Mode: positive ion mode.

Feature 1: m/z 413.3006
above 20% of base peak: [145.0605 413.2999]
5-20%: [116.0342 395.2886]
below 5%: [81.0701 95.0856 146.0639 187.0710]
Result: Ion formula C22H41N2O5+; adduct and structure open. This ion alone may not settle the call. CE 28.
Fragment ions: 81.0701 C6H9+; 95.0856 C7H11+; 116.0342 C4H6NO3+; 145.0605 C5H9N2O3+; 413.2999 C22H41N2O5+ precursor

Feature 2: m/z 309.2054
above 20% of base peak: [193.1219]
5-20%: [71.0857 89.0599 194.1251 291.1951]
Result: Ion formula probably C18H29O4+. CE 28.
Fragment ions: 71.0857 C5H11+; 193.1219 C12H17O2+; 291.1951 C18H27O3+ (loss of H2O)

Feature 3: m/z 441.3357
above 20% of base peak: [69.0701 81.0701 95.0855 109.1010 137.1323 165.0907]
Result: Unknown. CE 28.

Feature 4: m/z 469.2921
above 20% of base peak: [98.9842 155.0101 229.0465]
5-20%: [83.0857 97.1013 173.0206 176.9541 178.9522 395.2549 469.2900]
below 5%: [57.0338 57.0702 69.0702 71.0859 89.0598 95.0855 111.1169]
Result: Lipid LPG O-16:1 (C22H45O8P, [M+H]+); chains and positions are not fixed. CE 28.
Fragment ions: 57.0338 C3H5O+; 69.0702 C5H9+; 71.0859 C5H11+; 83.0857 C6H11+; 89.0598 C4H9O2+; 97.1013 C7H13+; 98.9842 H4O4P+; 155.0101 C3H8O5P+; 173.0206 C3H10O6P+; 229.0465 C6H14O7P+; 395.2549 C19H40O6P+ (loss of C3H6O2); 469.2900 C22H46O8P+ precursor

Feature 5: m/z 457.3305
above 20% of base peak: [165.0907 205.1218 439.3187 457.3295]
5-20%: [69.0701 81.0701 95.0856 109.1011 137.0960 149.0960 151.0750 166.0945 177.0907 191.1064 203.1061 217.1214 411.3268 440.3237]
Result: Ion formula C29H45O4+; adduct and structure open. CE 28.
Fragment ions: 69.0701 C5H9+; 81.0701 C6H9+; 95.0856 C7H11+; 109.1011 C8H13+; 137.0960 C9H13O+; 149.0960 C10H13O+; 151.0750 C9H11O2+; 165.0907 C10H13O2+; 177.0907 C11H13O2+; 191.1064 C12H15O2+; 203.1061 C13H15O2+; 205.1218 C13H17O2+; 217.1214 C14H17O2+; 457.3295 C29H45O4+ precursor

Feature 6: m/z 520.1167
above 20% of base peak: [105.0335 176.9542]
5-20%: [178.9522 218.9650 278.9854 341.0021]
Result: Unknown. CE 28.

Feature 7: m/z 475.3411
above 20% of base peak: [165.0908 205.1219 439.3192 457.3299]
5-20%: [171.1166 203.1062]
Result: Ion formula C29H47O5+; adduct and structure open. CE 28.
Fragment ions: 165.0908 C10H13O2+; 171.1166 C13H15+; 203.1062 C13H15O2+; 205.1219 C13H17O2+; 439.3192 C29H43O3+ (loss of 2 H2O); 457.3299 C29H45O4+ (loss of H2O)

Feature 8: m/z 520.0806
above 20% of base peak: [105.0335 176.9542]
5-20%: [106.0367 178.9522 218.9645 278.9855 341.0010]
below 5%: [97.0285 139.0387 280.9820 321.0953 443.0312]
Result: Unassigned. CE 28.

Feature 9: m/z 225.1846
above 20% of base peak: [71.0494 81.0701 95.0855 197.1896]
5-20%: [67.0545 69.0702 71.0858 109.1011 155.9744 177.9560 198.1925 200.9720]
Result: Ion formula C14H25O2+; adduct and structure open. CE 28.
Fragment ions: 67.0545 C5H7+; 69.0702 C5H9+; 71.0494 C4H7O+; 71.0858 C5H11+; 81.0701 C6H9+; 95.0855 C7H11+; 109.1011 C8H13+; 197.1896 C13H25O+ (loss of CO)

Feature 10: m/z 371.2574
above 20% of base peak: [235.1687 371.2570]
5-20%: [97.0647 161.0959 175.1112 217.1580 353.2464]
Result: Ion formula C24H35O3+; adduct and structure open. CE 28.
Fragment ions: 97.0647 C6H9O+; 161.0959 C11H13O+; 175.1112 C12H15O+; 217.1580 C15H21O+; 235.1687 C15H23O2+; 353.2464 C24H33O2+ (loss of H2O); 371.2570 C24H35O3+ precursor

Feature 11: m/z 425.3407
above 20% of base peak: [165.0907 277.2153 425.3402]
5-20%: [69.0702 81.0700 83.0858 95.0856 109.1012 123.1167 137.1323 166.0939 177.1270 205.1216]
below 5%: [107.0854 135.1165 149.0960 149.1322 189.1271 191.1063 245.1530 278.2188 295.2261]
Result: Ion formula C29H45O2+; adduct and structure open. CE 28.
Fragment ions: 69.0702 C5H9+; 81.0700 C6H9+; 83.0858 C6H11+; 95.0856 C7H11+; 107.0854 C8H11+; 109.1012 C8H13+; 123.1167 C9H15+; 135.1165 C10H15+; 137.1323 C10H17+; 165.0907 C10H13O2+; 177.1270 C12H17O+; 205.1216 C13H17O2+; 245.1530 C16H21O2+; 277.2153 C18H29O2+; 425.3402 C29H45O2+ precursor

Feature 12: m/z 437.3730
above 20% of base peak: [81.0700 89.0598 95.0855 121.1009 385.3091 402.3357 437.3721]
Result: Ion formula probably C26H49N2O3+. CE 28.
Fragment ions: 81.0700 C6H9+; 95.0855 C7H11+; 121.1009 C9H13+; 402.3357 C26H44NO2+ (loss of H2O + NH3); 437.3721 C26H49N2O3+ precursor

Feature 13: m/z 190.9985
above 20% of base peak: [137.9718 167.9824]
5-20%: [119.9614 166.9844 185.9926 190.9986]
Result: Unknown. CE 28.

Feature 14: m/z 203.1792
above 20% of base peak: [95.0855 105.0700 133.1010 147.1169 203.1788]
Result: Ion formula C15H23+; adduct and structure open. CE 28.
Fragment ions: 95.0855 C7H11+; 105.0700 C8H9+ (loss of C7H14); 133.1010 C10H13+ (loss of C5H10); 147.1169 C11H15+ (loss of C4H8); 203.1788 C15H23+ precursor

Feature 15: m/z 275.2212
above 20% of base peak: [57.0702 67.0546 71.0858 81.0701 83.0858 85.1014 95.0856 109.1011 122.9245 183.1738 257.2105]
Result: Lipid MG 12:0 (C15H30O4, [M+H]+); chains and positions are not fixed. CE 28.
Fragment ions: 57.0702 C4H9+; 67.0546 C5H7+; 71.0858 C5H11+; 81.0701 C6H9+; 83.0858 C6H11+; 85.1014 C6H13+; 95.0856 C7H11+; 109.1011 C8H13+; 183.1738 C12H23O+ (loss of C3H8O3); 257.2105 C15H29O3+ (loss of H2O)

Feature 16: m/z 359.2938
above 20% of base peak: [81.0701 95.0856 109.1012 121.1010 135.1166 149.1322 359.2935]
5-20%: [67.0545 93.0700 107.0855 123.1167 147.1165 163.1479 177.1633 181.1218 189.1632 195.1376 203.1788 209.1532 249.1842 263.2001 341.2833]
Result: C24H40O3, seen as [M+H-H2O]+. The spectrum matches Lithocholic acid, CC(CCC(=O)O)C1CCC2C3CCC4CC(O)CCC4(C)C3CCC12C (MSI level 2). CE 28.
Fragment ions: 67.0545 C5H7+; 81.0701 C6H9+; 93.0700 C7H9+; 95.0856 C7H11+; 107.0855 C8H11+; 109.1012 C8H13+; 121.1010 C9H13+; 123.1167 C9H15+; 135.1166 C10H15+; 147.1165 C11H15+; 149.1322 C11H17+; 163.1479 C12H19+; 177.1633 C13H21+; 181.1218 C11H17O2+; 189.1632 C14H21+; 195.1376 C12H19O2+; 203.1788 C15H23+; 209.1532 C13H21O2+; 249.1842 C16H25O2+; 263.2001 C17H27O2+ (loss of C7H12); 341.2833 C24H37O+ (loss of H2O); 359.2935 C24H39O2+ precursor

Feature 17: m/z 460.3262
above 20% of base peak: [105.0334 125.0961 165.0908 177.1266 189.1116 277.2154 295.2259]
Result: Unassigned. CE 28.

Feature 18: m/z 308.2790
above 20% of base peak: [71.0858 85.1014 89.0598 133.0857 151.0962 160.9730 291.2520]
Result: C16H38NO4+; most likely C16H34O4 as [M+NH4]+. No structure assigned. CE 28.
Fragment ions: 71.0858 C5H11+; 85.1014 C6H13+; 151.0962 C6H15O4+; 291.2520 C16H35O4+ (loss of NH3)
Candidates for C16H34O4 [M+NH4]+, with the chance of each: 2-[2-(2-decoxyethoxy)ethoxy]ethanol, CCCCCCCCCCOCCOCCOCCO: 49%; 2-[2-[2-(8-methylnonoxy)ethoxy]ethoxy]ethanol, CC(C)CCCCCCCOCCOCCOCCO: 14%; 2-[2-[2-(3-methylnonoxy)ethoxy]ethoxy]ethanol, CCCCCCC(C)CCOCCOCCOCCO: 6%; 2-[2-[2-(7-methylnonoxy)ethoxy]ethoxy]ethanol, CCC(C)CCCCCCOCCOCCOCCO: 4%; other: 27%

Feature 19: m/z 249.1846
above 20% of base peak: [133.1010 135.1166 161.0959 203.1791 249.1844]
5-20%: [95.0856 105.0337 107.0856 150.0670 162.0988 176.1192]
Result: Ion formula C16H25O2+; adduct and structure open. CE 28.
Fragment ions: 95.0856 C7H11+; 105.0337 C7H5O+; 107.0856 C8H11+; 133.1010 C10H13+; 135.1166 C10H15+; 150.0670 C9H10O2+•; 161.0959 C11H13O+ (loss of C5H12O); 176.1192 C12H16O+•; 203.1791 C15H23+ (loss of CH2O2); 249.1844 C16H25O2+ precursor

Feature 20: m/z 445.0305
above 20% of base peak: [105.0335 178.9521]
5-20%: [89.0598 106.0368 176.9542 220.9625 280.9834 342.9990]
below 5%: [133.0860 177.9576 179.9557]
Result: No confident match or formula. CE 28.

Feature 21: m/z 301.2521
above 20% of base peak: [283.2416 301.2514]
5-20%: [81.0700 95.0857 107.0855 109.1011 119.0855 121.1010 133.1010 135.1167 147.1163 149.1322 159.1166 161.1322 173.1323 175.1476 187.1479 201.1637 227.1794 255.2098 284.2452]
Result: Ion formula C21H33O+; adduct and structure open. Class: Steroids and steroid derivatives. CE 28.
Fragment ions: 81.0700 C6H9+; 95.0857 C7H11+; 107.0855 C8H11+; 109.1011 C8H13+; 119.0855 C9H11+; 121.1010 C9H13+; 133.1010 C10H13+; 135.1167 C10H15+; 147.1163 C11H15+; 149.1322 C11H17+; 159.1166 C12H15+; 161.1322 C12H17+; 173.1323 C13H17+; 175.1476 C13H19+; 187.1479 C14H19+; 201.1637 C15H21+; 227.1794 C17H23+ (loss of C4H10O); 255.2098 C19H27+ (loss of C2H6O); 283.2416 C21H31+ (loss of H2O); 301.2514 C21H33O+ precursor

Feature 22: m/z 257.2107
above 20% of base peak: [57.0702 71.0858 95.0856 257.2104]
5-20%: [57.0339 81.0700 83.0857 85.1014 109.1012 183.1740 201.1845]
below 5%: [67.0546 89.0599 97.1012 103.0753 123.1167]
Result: Ion formula C15H29O3+; adduct and structure open. CE 28.
Fragment ions: 57.0339 C3H5O+; 57.0702 C4H9+; 67.0546 C5H7+; 71.0858 C5H11+; 81.0700 C6H9+; 83.0857 C6H11+; 85.1014 C6H13+; 95.0856 C7H11+; 97.1012 C7H13+; 103.0753 C5H11O2+; 109.1012 C8H13+; 123.1167 C9H15+; 183.1740 C12H23O+ (loss of C3H6O2); 201.1845 C12H25O2+ (loss of C3H4O); 257.2104 C15H29O3+ precursor

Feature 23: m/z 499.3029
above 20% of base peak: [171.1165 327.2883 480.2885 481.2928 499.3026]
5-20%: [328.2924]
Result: Unassigned. CE 28.

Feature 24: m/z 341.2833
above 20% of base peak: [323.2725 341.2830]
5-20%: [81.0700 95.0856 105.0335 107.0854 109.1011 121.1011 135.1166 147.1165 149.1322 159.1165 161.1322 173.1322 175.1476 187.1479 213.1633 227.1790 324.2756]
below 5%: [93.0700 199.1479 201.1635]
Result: Ion formula C24H37O+; adduct and structure open. CE 28.
Fragment ions: 81.0700 C6H9+; 93.0700 C7H9+; 95.0856 C7H11+; 105.0335 C7H5O+; 107.0854 C8H11+; 109.1011 C8H13+; 121.1011 C9H13+; 135.1166 C10H15+; 147.1165 C11H15+; 149.1322 C11H17+; 159.1165 C12H15+; 161.1322 C12H17+; 173.1322 C13H17+; 175.1476 C13H19+; 187.1479 C14H19+; 199.1479 C15H19+; 201.1635 C15H21+; 213.1633 C16H21+; 227.1790 C17H23+; 323.2725 C24H35+ (loss of H2O); 341.2830 C24H37O+ precursor

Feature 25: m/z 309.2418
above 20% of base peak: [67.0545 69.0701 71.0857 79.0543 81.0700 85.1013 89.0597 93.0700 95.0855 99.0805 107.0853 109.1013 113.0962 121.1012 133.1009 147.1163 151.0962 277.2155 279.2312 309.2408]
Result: Ion formula C19H33O3+; adduct and structure open. CE 28.
Fragment ions: 67.0545 C5H7+; 69.0701 C5H9+; 71.0857 C5H11+; 79.0543 C6H7+; 81.0700 C6H9+; 85.1013 C6H13+; 93.0700 C7H9+; 95.0855 C7H11+; 99.0805 C6H11O+; 107.0853 C8H11+; 109.1013 C8H13+; 113.0962 C7H13O+; 121.1012 C9H13+; 133.1009 C10H13+; 147.1163 C11H15+; 277.2155 C18H29O2+ (loss of CH4O); 279.2312 C18H31O2+ (loss of CH2O); 309.2408 C19H33O3+ precursor
